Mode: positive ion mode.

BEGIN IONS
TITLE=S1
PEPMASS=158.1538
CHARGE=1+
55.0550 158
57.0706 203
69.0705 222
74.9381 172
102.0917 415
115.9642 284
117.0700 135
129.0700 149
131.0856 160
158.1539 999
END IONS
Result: The ion is C9H20NO+. RT = 159 s.
Fragment ions: 158.1539 C9H20NO+ precursor; 102.0917 C5H12NO+ (C4H8 lost); 69.0705 C5H9+ (C4H11NO lost); 57.0706 C4H9+; 55.0550 C4H7+

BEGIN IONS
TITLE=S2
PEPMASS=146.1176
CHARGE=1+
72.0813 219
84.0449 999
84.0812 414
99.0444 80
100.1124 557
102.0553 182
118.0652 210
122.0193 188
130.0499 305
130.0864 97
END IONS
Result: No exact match. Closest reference: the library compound, CC(O)CNC(C)C(=O)O ([M+H]+ 148.0968), shifted by -1.9793 (+CH2 -O). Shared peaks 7, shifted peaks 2. Likely C7H15NO2, observed as [M+H]+. The formula is firmer than the structure. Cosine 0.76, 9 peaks. RT = 49 s.
Fragment ions: 130.0864 C6H12NO2+ (CH4 lost); 102.0553 C4H8NO2+ (C3H8 lost); 100.1124 C6H14N+ (CH2O2 lost); 84.0812 C5H10N+ (C2H6O2 lost); 84.0449 C4H6NO+ (C3H10O lost); 72.0813 C4H10N+ (C3H6O2 lost)

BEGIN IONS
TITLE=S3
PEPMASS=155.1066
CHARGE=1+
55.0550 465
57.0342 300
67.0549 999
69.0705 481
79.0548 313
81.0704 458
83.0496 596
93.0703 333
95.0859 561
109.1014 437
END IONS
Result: C9H15O2+; most likely C9H14O2 as [M+H]+. No structure assigned. RT = 13 s.
Fragment ions: 109.1014 C8H13+ (CH2O2 lost); 95.0859 C7H11+ (C2H4O2 lost); 93.0703 C7H9+ (C2H6O2 lost); 83.0496 C5H7O+ (C4H8O lost); 81.0704 C6H9+ (C3H6O2 lost); 79.0548 C6H7+ (C3H8O2 lost); 69.0705 C5H9+ (C4H6O2 lost); 67.0549 C5H7+ (C4H8O2 lost); 57.0342 C3H5O+ (C6H10O lost); 55.0550 C4H7+

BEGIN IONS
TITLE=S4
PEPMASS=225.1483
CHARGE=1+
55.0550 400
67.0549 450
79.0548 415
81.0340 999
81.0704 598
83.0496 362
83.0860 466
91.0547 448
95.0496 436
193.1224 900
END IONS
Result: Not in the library, but it fragments like FA 18:4;O offset by -68.0626 = -C5H8. (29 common, 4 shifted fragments) So [M+H]+ of C13H20O3. The link is tentative. RT = 166 s.
Fragment ions: 95.0496 C6H7O+; 91.0547 C7H7+; 83.0860 C6H11+; 83.0496 C5H7O+; 81.0704 C6H9+; 81.0340 C5H5O+; 79.0548 C6H7+; 67.0549 C5H7+; 55.0550 C4H7+

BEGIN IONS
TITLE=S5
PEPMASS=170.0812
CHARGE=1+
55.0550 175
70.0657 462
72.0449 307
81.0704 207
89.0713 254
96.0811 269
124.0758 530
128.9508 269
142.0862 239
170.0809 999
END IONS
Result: The ion is C8H12NO3+. RT = 39 s.
Fragment ions: 170.0809 C8H12NO3+ precursor; 142.0862 C7H12NO2+ (CO lost); 124.0758 C7H10NO+ (CH2O2 lost); 96.0811 C6H10N+ (C2H2O3 lost); 81.0704 C6H9+ (C2H3NO3 lost); 72.0449 C3H6NO+ (C5H6O2 lost); 70.0657 C4H8N+; 55.0550 C4H7+

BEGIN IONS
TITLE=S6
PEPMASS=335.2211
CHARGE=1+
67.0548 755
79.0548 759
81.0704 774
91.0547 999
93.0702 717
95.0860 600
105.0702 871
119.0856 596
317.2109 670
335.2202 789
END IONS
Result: No confident match or formula. RT = 157 s

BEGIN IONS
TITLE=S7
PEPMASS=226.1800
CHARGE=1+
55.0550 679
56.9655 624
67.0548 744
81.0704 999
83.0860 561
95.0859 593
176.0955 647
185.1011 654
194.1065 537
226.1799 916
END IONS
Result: The ion is C13H24NO2+. RT = 152 s.
Fragment ions: 226.1799 C13H24NO2+ precursor; 95.0859 C7H11+; 83.0860 C6H11+; 81.0704 C6H9+; 67.0548 C5H7+; 55.0550 C4H7+

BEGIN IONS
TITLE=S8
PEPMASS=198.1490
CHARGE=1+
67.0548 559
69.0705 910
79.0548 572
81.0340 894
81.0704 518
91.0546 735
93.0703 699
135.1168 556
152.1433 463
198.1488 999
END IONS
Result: Ion formula probably C11H20NO2+. RT = 144 s.
Fragment ions: 198.1488 C11H20NO2+ precursor; 152.1433 C10H18N+ (CH2O2 lost); 135.1168 C10H15+ (CH5NO2 lost); 93.0703 C7H9+; 91.0546 C7H7+; 81.0704 C6H9+; 81.0340 C5H5O+; 79.0548 C6H7+; 69.0705 C5H9+; 67.0548 C5H7+

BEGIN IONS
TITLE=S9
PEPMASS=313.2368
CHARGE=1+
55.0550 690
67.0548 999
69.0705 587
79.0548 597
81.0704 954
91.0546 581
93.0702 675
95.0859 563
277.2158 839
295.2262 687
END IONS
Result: The ion is C18H33O4+. RT = 153 s.
Fragment ions: 277.2158 C18H29O2+ (2 H2O lost); 95.0859 C7H11+; 93.0702 C7H9+; 91.0546 C7H7+; 81.0704 C6H9+; 79.0548 C6H7+; 69.0705 C5H9+; 67.0548 C5H7+; 55.0550 C4H7+

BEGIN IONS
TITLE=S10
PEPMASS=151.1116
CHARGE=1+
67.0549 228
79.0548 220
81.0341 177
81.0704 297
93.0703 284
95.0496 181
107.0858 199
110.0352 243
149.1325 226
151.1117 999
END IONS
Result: The ion is C10H15O+. RT = 167 s.
Fragment ions: 151.1117 C10H15O+ precursor; 107.0858 C8H11+ (C2H4O lost); 95.0496 C6H7O+ (C4H8 lost); 93.0703 C7H9+ (C3H6O lost); 81.0704 C6H9+ (C4H6O lost); 81.0341 C5H5O+ (C5H10 lost); 79.0548 C6H7+ (C4H8O lost); 67.0549 C5H7+ (C5H8O lost)

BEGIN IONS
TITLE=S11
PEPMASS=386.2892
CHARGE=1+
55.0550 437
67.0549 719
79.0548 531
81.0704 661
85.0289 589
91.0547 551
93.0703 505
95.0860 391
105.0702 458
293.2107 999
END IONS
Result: C21H40NO5+; most likely C21H36O5 as [M+NH4]+. No structure assigned. RT = 164 s.
Fragment ions: 293.2107 C18H29O3+ (C3H11NO2 lost); 105.0702 C8H9+; 95.0860 C7H11+; 93.0703 C7H9+; 91.0547 C7H7+; 85.0289 C4H5O2+; 81.0704 C6H9+; 79.0548 C6H7+; 67.0549 C5H7+; 55.0550 C4H7+

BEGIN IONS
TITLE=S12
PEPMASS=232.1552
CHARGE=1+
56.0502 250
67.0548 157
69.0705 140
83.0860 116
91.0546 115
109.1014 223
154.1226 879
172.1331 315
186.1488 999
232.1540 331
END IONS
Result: The ion is C11H22NO4+. RT = 132 s.
Fragment ions: 232.1540 C11H22NO4+ precursor; 186.1488 C10H20NO2+ (CH2O2 lost); 172.1331 C9H18NO2+ (C2H4O2 lost); 154.1226 C9H16NO+ (C2H6O3 lost); 109.1014 C8H13+; 91.0546 C7H7+; 83.0860 C6H11+; 69.0705 C5H9+; 67.0548 C5H7+; 56.0502 C3H6N+

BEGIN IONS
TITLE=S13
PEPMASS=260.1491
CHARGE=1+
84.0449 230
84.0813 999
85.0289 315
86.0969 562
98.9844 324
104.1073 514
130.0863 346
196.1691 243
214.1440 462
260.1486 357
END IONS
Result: Ion formula probably C12H22NO5+. RT = 48 s.
Fragment ions: 260.1486 C12H22NO5+ precursor; 214.1440 C11H20NO3+ (CH2O2 lost); 130.0863 C6H12NO2+; 104.1073 C5H14NO+; 86.0969 C5H12N+; 85.0289 C4H5O2+; 84.0813 C5H10N+; 84.0449 C4H6NO+

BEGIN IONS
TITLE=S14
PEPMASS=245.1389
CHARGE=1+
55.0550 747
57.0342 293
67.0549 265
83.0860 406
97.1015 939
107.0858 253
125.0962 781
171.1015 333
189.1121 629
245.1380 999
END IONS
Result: The ion is C12H21O5+. RT = 137 s.
Fragment ions: 245.1380 C12H21O5+ precursor; 189.1121 C9H17O4+ (C3H4O lost); 171.1015 C9H15O3+ (C3H6O2 lost); 125.0962 C8H13O+; 107.0858 C8H11+; 97.1015 C7H13+; 83.0860 C6H11+; 67.0549 C5H7+; 57.0342 C3H5O+; 55.0550 C4H7+

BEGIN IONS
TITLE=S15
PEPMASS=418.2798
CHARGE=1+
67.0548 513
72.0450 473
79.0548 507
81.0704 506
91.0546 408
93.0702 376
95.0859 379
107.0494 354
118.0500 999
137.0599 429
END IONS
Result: The ion is C21H40NO7+. RT = 152 s.
Fragment ions: 137.0599 C8H9O2+; 107.0494 C7H7O+; 95.0859 C7H11+; 93.0702 C7H9+; 91.0546 C7H7+; 81.0704 C6H9+; 79.0548 C6H7+; 67.0548 C5H7+

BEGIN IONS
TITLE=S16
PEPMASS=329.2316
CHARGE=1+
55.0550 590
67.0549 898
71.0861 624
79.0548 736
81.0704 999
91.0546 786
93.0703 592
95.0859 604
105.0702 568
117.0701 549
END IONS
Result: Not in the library, but it fragments like Sterebin A (CC(=O)C=CC1C(C)(O)C(O)C(O)C2C(C)(C)CCCC21C) offset by +18.0106 = +H2O. 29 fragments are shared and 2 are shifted. That gives C18H33O5+. The scaffold is a hypothesis. RT = 157 s.
Fragment ions: 117.0701 C9H9+; 105.0702 C8H9+; 95.0859 C7H11+; 93.0703 C7H9+; 91.0546 C7H7+; 81.0704 C6H9+; 79.0548 C6H7+; 67.0549 C5H7+; 55.0550 C4H7+

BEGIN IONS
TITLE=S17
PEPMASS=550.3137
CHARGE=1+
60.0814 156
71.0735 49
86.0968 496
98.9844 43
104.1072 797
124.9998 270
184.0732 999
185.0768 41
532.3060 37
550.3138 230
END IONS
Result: The ion is C26H49NO9P+. RT = 155 s.
Fragment ions: 550.3138 C26H49NO9P+ precursor; 184.0732 C5H15NO4P+; 124.9998 C2H6O4P+; 104.1072 C5H14NO+; 98.9844 H4O4P+; 86.0968 C5H12N+; 60.0814 C3H10N+

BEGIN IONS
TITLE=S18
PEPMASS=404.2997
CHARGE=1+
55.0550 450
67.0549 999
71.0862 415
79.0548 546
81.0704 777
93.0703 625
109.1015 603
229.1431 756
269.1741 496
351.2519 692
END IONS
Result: C21H42NO6+; most likely C21H38O6 as [M+NH4]+. No structure assigned. RT = 161 s.
Fragment ions: 229.1431 C12H21O4+; 109.1015 C8H13+; 93.0703 C7H9+; 81.0704 C6H9+; 79.0548 C6H7+; 71.0862 C5H11+; 67.0549 C5H7+; 55.0550 C4H7+

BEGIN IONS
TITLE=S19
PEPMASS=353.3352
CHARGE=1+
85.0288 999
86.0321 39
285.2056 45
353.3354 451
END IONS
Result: Not annotated. RT = 160 s

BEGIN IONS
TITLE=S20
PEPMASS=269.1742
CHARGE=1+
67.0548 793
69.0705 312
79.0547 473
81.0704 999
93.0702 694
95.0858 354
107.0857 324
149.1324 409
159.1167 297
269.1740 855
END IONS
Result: The ion is C15H25O4+. RT = 162 s.
Fragment ions: 269.1740 C15H25O4+ precursor; 159.1167 C12H15+; 149.1324 C11H17+; 107.0857 C8H11+; 95.0858 C7H11+; 93.0702 C7H9+; 81.0704 C6H9+; 79.0547 C6H7+; 69.0705 C5H9+; 67.0548 C5H7+

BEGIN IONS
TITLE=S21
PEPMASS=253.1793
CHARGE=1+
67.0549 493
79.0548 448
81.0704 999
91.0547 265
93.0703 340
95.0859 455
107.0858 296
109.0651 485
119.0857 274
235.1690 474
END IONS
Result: The ion is C15H25O3+. RT = 165 s.
Fragment ions: 235.1690 C15H23O2+ (H2O lost); 119.0857 C9H11+; 109.0651 C7H9O+; 107.0858 C8H11+; 95.0859 C7H11+; 93.0703 C7H9+; 91.0547 C7H7+; 81.0704 C6H9+; 79.0548 C6H7+; 67.0549 C5H7+

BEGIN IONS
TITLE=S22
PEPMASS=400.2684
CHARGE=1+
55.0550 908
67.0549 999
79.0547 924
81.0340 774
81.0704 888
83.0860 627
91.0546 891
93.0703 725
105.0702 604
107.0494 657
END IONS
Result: C21H38NO6+; most likely C21H34O6 as [M+NH4]+. No structure assigned. RT = 161 s.
Fragment ions: 107.0494 C7H7O+; 105.0702 C8H9+; 93.0703 C7H9+; 91.0546 C7H7+; 83.0860 C6H11+; 81.0704 C6H9+; 81.0340 C5H5O+; 79.0547 C6H7+; 67.0549 C5H7+; 55.0550 C4H7+

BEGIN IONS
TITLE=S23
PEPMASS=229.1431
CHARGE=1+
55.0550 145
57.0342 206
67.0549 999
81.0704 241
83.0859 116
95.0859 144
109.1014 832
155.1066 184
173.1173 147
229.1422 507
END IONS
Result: No confident match or formula. RT = 163 s

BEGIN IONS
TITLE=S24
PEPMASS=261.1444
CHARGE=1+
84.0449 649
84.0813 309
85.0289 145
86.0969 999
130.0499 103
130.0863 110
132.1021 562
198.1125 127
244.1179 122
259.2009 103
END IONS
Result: [M+H]+ of C11H20N2O5. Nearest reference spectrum gamma-Glutamylleucine, CC(C)CC(NC(=O)CCC(N)C(=O)O)C(=O)O; the fit is partial, so an isomer is as likely. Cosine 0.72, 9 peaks. RT = 59 s.
Fragment ions: 244.1179 C11H18NO5+ (NH3 lost); 198.1125 C10H16NO3+ (CH5NO2 lost); 132.1021 C6H14NO2+; 130.0499 C5H8NO3+; 86.0969 C5H12N+; 84.0449 C4H6NO+

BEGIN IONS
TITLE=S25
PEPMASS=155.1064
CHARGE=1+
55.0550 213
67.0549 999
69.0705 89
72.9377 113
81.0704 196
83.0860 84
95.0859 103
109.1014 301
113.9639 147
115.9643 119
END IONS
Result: The ion is C9H15O2+. Co-elutes with S23, which gives this ion as a fragment: possibly formed in the source. RT = 162 s.
Fragment ions: 109.1014 C8H13+ (CH2O2 lost); 95.0859 C7H11+ (C2H4O2 lost); 83.0860 C6H11+ (C3H4O2 lost); 81.0704 C6H9+ (C3H6O2 lost); 69.0705 C5H9+ (C4H6O2 lost); 67.0549 C5H7+ (C4H8O2 lost); 55.0550 C4H7+

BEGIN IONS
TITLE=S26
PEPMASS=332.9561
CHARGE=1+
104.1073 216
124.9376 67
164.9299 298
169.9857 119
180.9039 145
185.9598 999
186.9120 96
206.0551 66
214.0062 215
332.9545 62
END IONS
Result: No annotation. RT = 19 s

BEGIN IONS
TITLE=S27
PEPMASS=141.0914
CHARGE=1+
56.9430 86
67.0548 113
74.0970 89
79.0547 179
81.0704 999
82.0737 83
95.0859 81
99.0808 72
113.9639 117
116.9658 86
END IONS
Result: The ion is C8H13O2+. RT = 137 s.
Fragment ions: 99.0808 C6H11O+ (C2H2O lost); 95.0859 C7H11+ (CH2O2 lost); 81.0704 C6H9+ (C2H4O2 lost); 79.0547 C6H7+ (C2H6O2 lost); 67.0548 C5H7+ (C3H6O2 lost)

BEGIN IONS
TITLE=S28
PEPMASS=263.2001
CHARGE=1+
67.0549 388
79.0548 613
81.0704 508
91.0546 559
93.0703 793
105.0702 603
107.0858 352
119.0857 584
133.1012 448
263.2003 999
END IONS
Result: The ion is C17H27O2+. RT = 168 s.
Fragment ions: 263.2003 C17H27O2+ precursor; 133.1012 C10H13+; 119.0857 C9H11+; 107.0858 C8H11+; 105.0702 C8H9+; 93.0703 C7H9+; 91.0546 C7H7+; 81.0704 C6H9+; 79.0548 C6H7+; 67.0549 C5H7+

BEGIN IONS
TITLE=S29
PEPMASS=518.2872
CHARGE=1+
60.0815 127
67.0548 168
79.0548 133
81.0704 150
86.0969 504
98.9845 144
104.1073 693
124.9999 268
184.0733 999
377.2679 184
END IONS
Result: The ion is C25H45NO8P+. This ion alone may not settle the call. RT = 162 s.
Fragment ions: 184.0733 C5H15NO4P+; 124.9999 C2H6O4P+; 104.1073 C5H14NO+; 98.9845 H4O4P+; 86.0969 C5H12N+; 81.0704 C6H9+; 79.0548 C6H7+; 67.0548 C5H7+; 60.0815 C3H10N+

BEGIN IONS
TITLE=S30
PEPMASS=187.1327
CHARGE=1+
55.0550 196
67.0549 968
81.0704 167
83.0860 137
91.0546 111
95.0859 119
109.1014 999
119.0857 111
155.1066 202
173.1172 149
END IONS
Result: C10H19O3+; most likely C10H18O3 as [M+H]+. No structure assigned. RT = 161 s.
Candidates for C10H18O3 [M+H]+, with the chance of each: Methyl 9-oxononanoate, COC(=O)CCCCCCCC=O (33%); not listed (67%)
Fragment ions: 173.1172 C9H17O3+ (CH2 lost); 155.1066 C9H15O2+ (CH4O lost); 119.0857 C9H11+ (CH8O3 lost); 109.1014 C8H13+ (C2H6O3 lost); 95.0859 C7H11+ (C3H8O3 lost); 91.0546 C7H7+ (C3H12O3 lost); 83.0860 C6H11+; 81.0704 C6H9+; 67.0549 C5H7+; 55.0550 C4H7+

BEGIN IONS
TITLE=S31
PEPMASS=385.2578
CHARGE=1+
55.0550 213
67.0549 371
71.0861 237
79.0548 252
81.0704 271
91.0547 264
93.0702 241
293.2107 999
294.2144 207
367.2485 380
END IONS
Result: The ion is C21H37O6+. RT = 166 s.
Fragment ions: 367.2485 C21H35O5+ (H2O lost); 293.2107 C18H29O3+ (C3H8O3 lost); 93.0702 C7H9+; 91.0547 C7H7+; 81.0704 C6H9+; 79.0548 C6H7+; 71.0861 C5H11+; 67.0549 C5H7+; 55.0550 C4H7+

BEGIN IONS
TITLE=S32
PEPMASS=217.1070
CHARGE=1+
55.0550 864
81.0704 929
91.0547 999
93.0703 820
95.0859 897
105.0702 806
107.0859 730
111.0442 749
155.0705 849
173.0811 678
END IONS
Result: Ion formula probably C10H17O5+. RT = 8 s.
Fragment ions: 173.0811 C8H13O4+ (C2H4O lost); 155.0705 C8H11O3+ (C2H6O2 lost); 111.0442 C6H7O2+; 107.0859 C8H11+; 105.0702 C8H9+; 95.0859 C7H11+; 93.0703 C7H9+; 91.0547 C7H7+; 81.0704 C6H9+; 55.0550 C4H7+

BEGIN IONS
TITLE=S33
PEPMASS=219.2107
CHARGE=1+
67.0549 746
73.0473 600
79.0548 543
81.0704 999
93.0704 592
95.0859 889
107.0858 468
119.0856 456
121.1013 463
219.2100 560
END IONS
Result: The ion is C16H27+. RT = 10 s.
Candidates for C16H28O [M+H-H2O]+, with the chance of each: 1-(2-ethylcyclopropyl)undeca-2,4-dien-6-ol, CCCCCC(O)C=CC=CCC1CC1CC (8%); CCC=CCC=CC=CC(O)CCCCCC (in silico) (4%); not listed (88%)
Fragment ions: 219.2100 C16H27+ precursor; 121.1013 C9H13+ (C7H14 lost); 119.0856 C9H11+; 107.0858 C8H11+; 95.0859 C7H11+; 93.0704 C7H9+; 81.0704 C6H9+; 79.0548 C6H7+; 67.0549 C5H7+

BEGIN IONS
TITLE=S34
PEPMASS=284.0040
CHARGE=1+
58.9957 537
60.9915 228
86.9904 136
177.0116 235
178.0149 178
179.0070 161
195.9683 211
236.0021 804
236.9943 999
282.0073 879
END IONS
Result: Unassigned. RT = 141 s

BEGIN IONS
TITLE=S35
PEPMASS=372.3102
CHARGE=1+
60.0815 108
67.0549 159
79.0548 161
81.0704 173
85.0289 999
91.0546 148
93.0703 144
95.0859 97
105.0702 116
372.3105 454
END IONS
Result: The ion is C21H42NO4+. RT = 167 s.
Fragment ions: 372.3105 C21H42NO4+ precursor; 105.0702 C8H9+; 95.0859 C7H11+; 93.0703 C7H9+; 91.0546 C7H7+; 85.0289 C4H5O2+; 81.0704 C6H9+; 79.0548 C6H7+; 67.0549 C5H7+; 60.0815 C3H10N+

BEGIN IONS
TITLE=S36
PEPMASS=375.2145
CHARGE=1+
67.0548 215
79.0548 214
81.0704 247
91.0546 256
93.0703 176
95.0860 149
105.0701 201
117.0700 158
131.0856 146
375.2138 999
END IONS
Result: Not annotated. RT = 158 s

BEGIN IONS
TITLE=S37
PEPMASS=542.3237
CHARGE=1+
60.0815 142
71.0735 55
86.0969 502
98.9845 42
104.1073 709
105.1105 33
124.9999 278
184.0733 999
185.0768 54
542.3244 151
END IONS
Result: Lipid: LPC 20:5 (C28H48NO7P, [M+H]+). Double-bond position and branching are not determined. RT = 158 s.
Fragment ions: 542.3244 C28H49NO7P+ precursor; 184.0733 C5H15NO4P+; 124.9999 C2H6O4P+; 104.1073 C5H14NO+; 98.9845 H4O4P+; 86.0969 C5H12N+; 60.0815 C3H10N+

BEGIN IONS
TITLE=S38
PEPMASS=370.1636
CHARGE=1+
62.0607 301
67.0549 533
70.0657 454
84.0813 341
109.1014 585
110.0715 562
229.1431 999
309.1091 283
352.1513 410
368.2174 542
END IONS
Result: The ion is C14H29NO8P+. Likely class: Glycerophospholipids. RT = 133 s.
Fragment ions: 229.1431 C12H21O4+; 109.1014 C8H13+; 84.0813 C5H10N+; 70.0657 C4H8N+; 67.0549 C5H7+; 62.0607 C2H8NO+

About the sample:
Organism or sample type: Mus musculus
Mass spectrometer: Q Exactive
Material: heart slices
Latitude and longitude as deposited: 35.19 N, 97.44 W
Method: C8 column, positive mode, Q Exactive
Treatment: vehicle
Extract: methanol-water (1:1)
Title: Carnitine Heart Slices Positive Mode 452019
